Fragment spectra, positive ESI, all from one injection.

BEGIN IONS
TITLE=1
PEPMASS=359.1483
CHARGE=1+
123.0429 705 C7H7O2+
124.0461 71
135.0431 184 C8H7O2+
136.0446 26
137.0234 25
147.0424 52 C9H7O2+
149.0221 999 C8H5O3+
150.0256 75
163.0376 531 C9H7O3+
164.0412 49
165.0156 33
167.0325 130 C8H7O4+
179.1060 81 C11H15O2+
181.0503 31
205.0849 42 C12H13O3+
211.0727 93 C14H11O2+
221.0606 35
229.0860 67 C14H13O3+
239.0687 109 C15H11O3+
240.0699 24
257.0803 410 C15H13O4+
258.0836 50
267.0637 152
283.0587 41
285.0760 241 C16H13O5+
286.0782 46
END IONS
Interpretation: Ion C20H23O6+, likely [M+H]+ of C20H22O6; structure open. Retention time: 5.6 min.
Candidates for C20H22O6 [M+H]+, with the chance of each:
0.24 CC(C)=CCc1c(O)ccc(C(=O)C(O)Cc2ccc(O)c(O)c2)c1O
0.04 5-Deoxykievitone, CC(C)(O)CCc1c(O)ccc2c1OCC(c1ccc(O)cc1O)C2=O
0.72 something else

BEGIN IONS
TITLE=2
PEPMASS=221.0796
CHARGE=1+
91.0538 26
105.0309 27
109.0633 36
119.0826 27
123.0056 21
128.0606 43
129.0682 46 C10H9+
132.0556 24
133.0272 83 C8H5O2+
133.0627 21
145.0271 21
147.0416 52 C9H7O2+
147.0789 135 C10H11O+
148.0848 23
149.0226 265 C8H5O3+
157.0648 38
160.0486 34
161.0222 342 C9H5O3+
161.0573 106 C10H9O2+
162.0255 27
163.0384 77 C9H7O3+
167.0318 38
175.0379 128 C10H7O3+
175.0748 62 C11H11O2+
185.0602 86
188.0455 37
203.0691 999 C12H11O3+
204.0730 111
END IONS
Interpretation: Ion C12H13O4+, likely [M+H]+ of C12H12O4; structure open. Retention time: 5.8 min.

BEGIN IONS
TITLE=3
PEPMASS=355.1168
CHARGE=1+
161.0219 44 C9H5O3+
165.0168 95 C8H5O4+
201.0536 24
227.0325 58 C13H7O4+
229.0480 91 C13H9O4+
257.0430 22
299.0539 999 C16H11O6+
300.0573 155
301.0596 23
355.1167 159 precursor
END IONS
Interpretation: Ion C20H19O6+, likely [M+H]+ of C20H18O6; structure open. Retention time: 5.9 min.
Candidates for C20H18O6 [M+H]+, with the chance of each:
0.16 Luteone, CC(C)=CCc1c(O)cc2occ(-c3ccc(O)cc3O)c(=O)c2c1O
0.05 2,3-Dehydrokievitone, CC(C)=CCc1c(O)cc(O)c2c(=O)c(-c3ccc(O)cc3O)coc12
0.79 something else

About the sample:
Source given for the study: food metagenome
Acquired on: maXis
Preparation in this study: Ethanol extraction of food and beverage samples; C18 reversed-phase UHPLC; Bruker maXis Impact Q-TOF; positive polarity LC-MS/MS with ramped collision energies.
Material: food and beverage
Method: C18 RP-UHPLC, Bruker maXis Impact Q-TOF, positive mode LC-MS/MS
Extract: ethanol
Title: Global Foodomics dataset 3500
